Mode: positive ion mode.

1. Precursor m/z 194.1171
81.0293 3
83.0851 4 C6H11+ loss of C5H5NO2
84.0804 10 C5H10N+ loss of C6H6O2
86.0994 3
93.0657 3
96.0791 5 C6H10N+ loss of C5H6O2
100.9432 3
105.0695 4 C8H9+ loss of C3H7NO2
106.0606 3
107.0486 67 C7H7O+ loss of C4H9NO
108.0525 12
121.0845 5
122.0950 3
123.0427 5 C7H7O2+ loss of C4H9N
125.0710 3
133.0978 4
135.0442 100 C8H7O2+ loss of C3H9N
136.0472 7
136.9915 3
147.0266 4
147.1076 2
148.1109 3
169.9538 4
176.0751 5
176.1070 7 C11H14NO+ loss of H2O
194.1167 25 C11H16NO2+ precursor
ID: Ion formula C11H16NO2+; adduct and structure open. Confidence 1.00. RT 2.2 min.
Ranked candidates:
(4-carboxyphenyl)methyl-trimethylazanium, C[N+](C)(C)Cc1ccc(C(=O)O)cc1 as [M]+, p=0.14
2-phenyl-2-(trimethylazaniumyl)acetate, C[N+](C)(C)C(C(=O)[O-])c1ccccc1 as [M+H]+, p=0.03
C[N+](C)(C)CC(=O)c1ccc(O)cc1 as [M]+ (in silico), p=0.03
other, p=0.80

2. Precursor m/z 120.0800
78.9836 12
91.0552 13 C7H7+ loss of CH3N
92.0189 10
103.0545 100 C8H7+ loss of NH3
105.0426 36
118.0667 13
120.0796 41 C8H10N+ precursor
ID: Ion formula C8H10N+; adduct and structure open. May be an in-source fragment. Confidence 1.00. RT 0.7 min.

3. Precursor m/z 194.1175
77.0346 2
81.0684 3
82.0645 3
84.0412 2
84.0790 8 C5H10N+ loss of C6H6O2
91.0511 2
96.0403 2
105.0447 3
107.0486 66 C7H7O+ loss of C4H9NO
108.0525 5
114.0075 3
130.0836 2
135.0440 100 C8H7O2+ loss of C3H9N
135.9176 3
136.0424 3
148.1067 2
158.0927 2
194.1178 32 C11H16NO2+ precursor
ID: Ion formula C11H16NO2+; adduct and structure open. Confidence 0.92. RT 2.2 min.

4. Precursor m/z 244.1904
79.0542 22 C6H7+ loss of C7H19NO3
81.0674 29
82.0712 5
83.0485 6 C5H7O+ loss of C8H19NO2
83.0843 37 C6H11+ loss of C7H15NO3
85.0628 7 C5H9O+ loss of C8H17NO2
91.0547 12 C7H7+ loss of C6H19NO3
93.0685 24 C7H9+ loss of C6H17NO3
95.0854 48 C7H11+ loss of C6H15NO3
96.0802 5 C6H10N+ loss of C7H16O3
97.0638 9 C6H9O+ loss of C7H17NO2
97.1004 32 C7H13+ loss of C6H13NO3
100.0766 6 C5H10NO+ loss of C8H16O2
105.0703 9 C8H9+ loss of C5H17NO3
107.0839 5 C8H11+ loss of C5H15NO3
111.0804 13 C7H11O+ loss of C6H15NO2
117.0694 12 C9H9+ loss of C4H17NO3
121.0738 5
121.1004 43 C9H13+ loss of C4H13NO3
124.1133 9
125.0944 6 C8H13O+ loss of C5H13NO2
128.1064 9 C7H14NO+ loss of C6H12O2
131.0826 7
135.0790 5
138.1257 11 C9H16N+ loss of C4H10O3
156.1783 6
163.1486 19 C12H19+ loss of CH7NO3
164.1506 12
173.1311 7 C13H17+ loss of H9NO3
180.1737 39 C12H22N+ loss of CH2O2 + H2O
198.1888 15
209.1550 5
226.1801 100 C13H24NO2+ loss of H2O
227.1777 11
228.1884 6
244.1908 9 C13H26NO3+ precursor
ID: Ion C13H26NO3+, likely [M+H]+ of C13H25NO3; structure open. Confidence 0.93. RT 2.5 min.
Ranked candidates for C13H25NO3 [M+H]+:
13-amino-13-oxotridecanoic acid, NC(=O)CCCCCCCCCCCC(=O)O (in silico), p=0.21
other, p=0.79

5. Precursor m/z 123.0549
78.0321 13 C5H4N+ loss of CH3NO
80.0491 56 C5H6N+ loss of HNCO
96.0442 13 C5H6NO+ loss of HCN
105.0427 5 C6H5N2+ loss of H2O
106.0279 9 C6H4NO+ loss of NH3
123.0555 100 C6H7N2O+ precursor
ID: Nicotinamide, NC(=O)c1cccnc1; C6H6N2O, [M+H]+. No standard was run. Confidence 0.90. RT 1.5 min.
Ranked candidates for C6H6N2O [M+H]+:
Nicotinamide, NC(=O)c1cccnc1, p=0.90
other, p=0.10

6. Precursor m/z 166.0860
79.0543 6 C6H7+ from *c1ccccc1
84.9574 13
93.0686 5 C7H9+ from *Cc1ccccc1
103.0542 36 C8H7+ loss of CH5NO2
103.0968 3
104.0568 5
105.0436 6
107.0846 3
112.0902 2
120.0801 100 C8H10N+ phenylalanine immonium
121.0824 10
136.9526 3
166.0851 2 C9H12NO2+ precursor
ID: Phenylalanine, NC(Cc1ccccc1)C(=O)O; C9H11NO2, [M+H]+. No standard was run. Confidence 0.92. RT 0.7 min.
Ranked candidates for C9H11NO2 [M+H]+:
Phenylalanine, NC(Cc1ccccc1)C(=O)O, p=0.92
other, p=0.08

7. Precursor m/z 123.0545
78.0347 7 C5H4N+ loss of CH3NO
79.0517 6
80.0482 39 C5H6N+ loss of HNCO
81.0724 2
93.0679 3
96.0446 18 C5H6NO+ loss of HCN
105.0445 9 C6H5N2+ loss of H2O
106.0376 3
108.0591 2
123.0543 100 C6H7N2O+ precursor
ID: Ion formula C6H7N2O+; adduct and structure open. Confidence 1.00. RT 2.7 min.

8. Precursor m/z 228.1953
79.0538 17 C6H7+ loss of C7H19NO2
80.0638 6
81.0694 100 C6H9+ loss of C7H17NO2
82.0729 9
83.0456 5
83.0860 22 C6H11+ loss of C7H15NO2
84.0449 6 C4H6NO+ loss of C9H20O
84.0817 3
85.0655 7 C5H9O+ loss of C8H17NO
86.0975 3
91.0547 16 C7H7+ loss of C6H19NO2
93.0710 10
94.0763 4
95.0846 94 C7H11+ loss of C6H15NO2
96.0874 7
97.1019 5 C7H13+ loss of C6H13NO2
98.1037 3
99.0785 4
105.0702 10 C8H9+ loss of C5H17NO2
107.0852 13 C8H11+ loss of C5H15NO2
109.1011 33 C8H13+ loss of C5H13NO2
117.0719 3
119.0838 11 C9H11+ loss of C4H15NO2
123.0811 8 C8H11O+ loss of C5H15NO
123.1159 10 C9H15+ loss of C4H11NO2
130.0771 4
131.0812 3
133.0993 7 C10H13+ loss of C3H13NO2
134.0716 3
147.1154 5 C11H15+ loss of C2H11NO2
167.0833 3
175.1485 26 C13H19+ loss of 2 H2O + NH3
193.1573 8 C13H21O+ loss of H2O + NH3
193.8871 3
211.1677 13 C13H23O2+ loss of NH3
228.1964 25 C13H26NO2+ precursor
ID: Ion formula C13H26NO2+; adduct and structure open. Confidence 0.98. RT 2.6 min.

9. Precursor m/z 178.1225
77.0545 2
84.0823 6
91.0533 100 C7H7+ loss of C4H9NO
92.0574 7
107.9518 2
110.0736 2
119.0488 51 C8H7O+ loss of C3H9N
120.0804 4
121.0888 5
128.9906 3
135.1002 4
148.9749 2
154.1050 2
178.1215 29 C11H16NO+ precursor
ID: Ion formula C11H16NO+; adduct and structure open. Confidence 0.99. RT 2.2 min.
Ranked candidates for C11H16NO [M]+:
(2-formylphenyl)methyl-trimethylazanium, C[N+](C)(C)Cc1ccccc1C=O, p=0.38
(4-formylphenyl)methyl-trimethylazanium, C[N+](C)(C)Cc1ccc(C=O)cc1, p=0.25
trimethyl-(2-oxo-1-phenylethyl)azanium, C[N+](C)(C)C(C=O)c1ccccc1, p=0.05
trimethyl(phenacyl)azanium, C[N+](C)(C)CC(=O)c1ccccc1, p=0.05
other, p=0.27

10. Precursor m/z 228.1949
79.0537 42 C6H7+ loss of C7H19NO2
81.0684 99 C6H9+ loss of C7H17NO2
91.0564 20
93.0654 8
95.0845 100 C7H11+ loss of C6H15NO2
97.1007 13 C7H13+ loss of C6H13NO2
101.0593 8 C5H9O2+ loss of C8H17N
103.0521 5 C8H7+ loss of C5H19NO2
105.0402 21
105.0677 12 C8H9+ loss of C5H17NO2
106.0735 4
107.0428 8
107.0854 14 C8H11+ loss of C5H15NO2
109.1016 24 C8H13+ loss of C5H13NO2
111.0624 6
115.0557 4
118.0074 5
123.1154 11 C9H15+ loss of C4H11NO2
133.1019 12 C10H13+ loss of C3H13NO2
137.0960 4
143.0904 8
155.0825 4
163.1102 6
165.1674 7
168.0567 6
170.1069 4
171.0102 3
175.1530 16
175.9943 6
177.9999 5
181.0993 5
191.0889 6
193.1592 8 C13H21O+ loss of H2O + NH3
211.1673 13 C13H23O2+ loss of NH3
212.1652 3
228.1956 37 C13H26NO2+ precursor
ID: Ion formula C13H26NO2+; adduct and structure open. Confidence 0.97. RT 2.7 min.

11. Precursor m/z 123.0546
78.0326 7 C5H4N+ loss of CH3NO
80.0490 42 C5H6N+ loss of HNCO
81.0535 2
96.0416 14
97.0077 5
99.0057 3
105.0423 2
105.0686 3
106.0267 2 C6H4NO+ loss of NH3
123.0534 100 C6H7N2O+ precursor
ID: [M+H]+ of Nicotinamide (C6H6N2O); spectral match. N=C(O)c1cccnc1 The spectrum does not separate it from Isonicotinamide (NC(=O)c1ccncc1). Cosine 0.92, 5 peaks. RT 2.0 min.

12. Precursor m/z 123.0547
78.0328 14 C5H4N+ loss of CH3NO
79.0510 2
80.0491 69 C5H6N+ loss of HNCO
80.0866 2
81.0520 6
96.0437 23 C5H6NO+ loss of HCN
105.0470 2
107.0326 2
123.0547 100 C6H7N2O+ precursor
ID: Nicotinamide, NC(=O)c1cccnc1; C6H6N2O, [M+H]+. No standard was run. Confidence 0.90. RT 1.6 min.
Ranked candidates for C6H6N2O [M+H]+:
Nicotinamide, NC(=O)c1cccnc1, p=0.90
other, p=0.10

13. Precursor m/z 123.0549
77.0389 5
78.0097 4
78.0333 30 C5H4N+ loss of CH3NO
80.0489 83 C5H6N+ loss of HNCO
81.0517 9
81.0674 9
83.0575 5
91.0525 4
92.0606 4
95.0584 3
96.0442 47 C5H6NO+ loss of HCN
105.0474 8
105.0717 7
106.0332 5
123.0540 100 C6H7N2O+ precursor
ID: [M+H]+ of C6H6N2O. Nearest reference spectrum Nicotinamide, N=C(O)c1cccnc1; the fit is partial, so an isomer is as likely. The isomer Isonicotinamide (NC(=O)c1ccncc1) fits about as well. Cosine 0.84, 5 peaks. RT 2.7 min.

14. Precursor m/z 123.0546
78.0352 9
80.0491 67 C5H6N+ loss of HNCO
96.0425 12 C5H6NO+ loss of HCN
97.0485 3
106.0312 3
123.0546 100 C6H7N2O+ precursor
ID: Nicotinamide, NC(=O)c1cccnc1; C6H6N2O, [M+H]+. No standard was run. Confidence 0.90. RT 2.1 min.
Ranked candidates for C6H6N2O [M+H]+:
Nicotinamide, NC(=O)c1cccnc1, p=0.90
other, p=0.10

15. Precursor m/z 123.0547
78.0341 12 C5H4N+ loss of CH3NO
80.0484 85 C5H6N+ loss of HNCO
81.0454 3
96.0441 21 C5H6NO+ loss of HCN
105.0436 3
106.0287 5 C6H4NO+ loss of NH3
123.0541 100 C6H7N2O+ precursor
ID: Nicotinamide, NC(=O)c1cccnc1; C6H6N2O, [M+H]+. No standard was run. Class: Pyridines and derivatives. Confidence 0.90. RT 1.4 min.
Ranked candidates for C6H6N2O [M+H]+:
Nicotinamide, NC(=O)c1cccnc1, p=0.90
other, p=0.10

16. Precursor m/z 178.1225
77.8942 3
84.0792 5 C5H10N+ loss of C6H6O
86.0970 5 C5H12N+ loss of C6H4O
89.9352 2
90.9483 3
91.0538 100 C7H7+ loss of C4H9NO
92.0565 5
107.9545 2
119.0488 33 C8H7O+ loss of C3H9N
120.0475 4
153.9554 4
157.1069 2
172.9499 3
178.1231 39 C11H16NO+ precursor
ID: Ion formula C11H16NO+; adduct and structure open. Confidence 0.99. RT 2.2 min.
Ranked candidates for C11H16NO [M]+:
(2-formylphenyl)methyl-trimethylazanium, C[N+](C)(C)Cc1ccccc1C=O, p=0.38
(4-formylphenyl)methyl-trimethylazanium, C[N+](C)(C)Cc1ccc(C=O)cc1, p=0.25
trimethyl-(2-oxo-1-phenylethyl)azanium, C[N+](C)(C)C(C=O)c1ccccc1, p=0.05
trimethyl(phenacyl)azanium, C[N+](C)(C)CC(=O)c1ccccc1, p=0.05
other, p=0.27

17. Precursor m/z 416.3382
79.0543 6 C6H7+
83.0847 5 C6H11+
84.0819 5
85.0280 100 C4H5O2+
86.0309 8
91.0522 13 C7H7+
96.0516 3
103.0541 5 C8H7+
105.0430 6
105.0684 14 C8H9+
107.0835 9 C8H11+
108.0889 4
109.0971 4
109.9580 3
111.1181 3
117.0653 2
119.0632 6
119.0853 51 C9H11+
120.0837 3
120.9223 3
123.0485 3
123.0781 4 C8H11O+
130.0836 5
131.0898 3
133.0675 22
134.0657 8
135.0819 8
144.0994 7 C7H14NO2+
156.0873 3
169.0977 3
193.1983 2
263.1346 3
300.1591 3
322.2036 2
339.2560 4
416.3357 50 C23H46NO5+ precursor
ID: CAR 16:0;O, C23H45NO5, [M+H]+; acylcarnitine by its class-specific fragments. RT 2.9 min.

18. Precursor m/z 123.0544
78.0323 8 C5H4N+ loss of CH3NO
80.0489 65 C5H6N+ loss of HNCO
96.0442 13 C5H6NO+ loss of HCN
97.0050 4
105.0459 2
107.0596 2
123.0551 100 C6H7N2O+ precursor
ID: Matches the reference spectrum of Nicotinamide. Formula C6H6N2O, ion [M+H]+, structure N=C(O)c1cccnc1. The spectrum does not separate it from Isonicotinamide (NC(=O)c1ccncc1). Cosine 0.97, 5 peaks. RT 1.0 min.

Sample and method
Species: Mus musculus
Instrument: maXis
Health: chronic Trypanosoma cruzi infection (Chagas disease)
Material: heart tissue
Title: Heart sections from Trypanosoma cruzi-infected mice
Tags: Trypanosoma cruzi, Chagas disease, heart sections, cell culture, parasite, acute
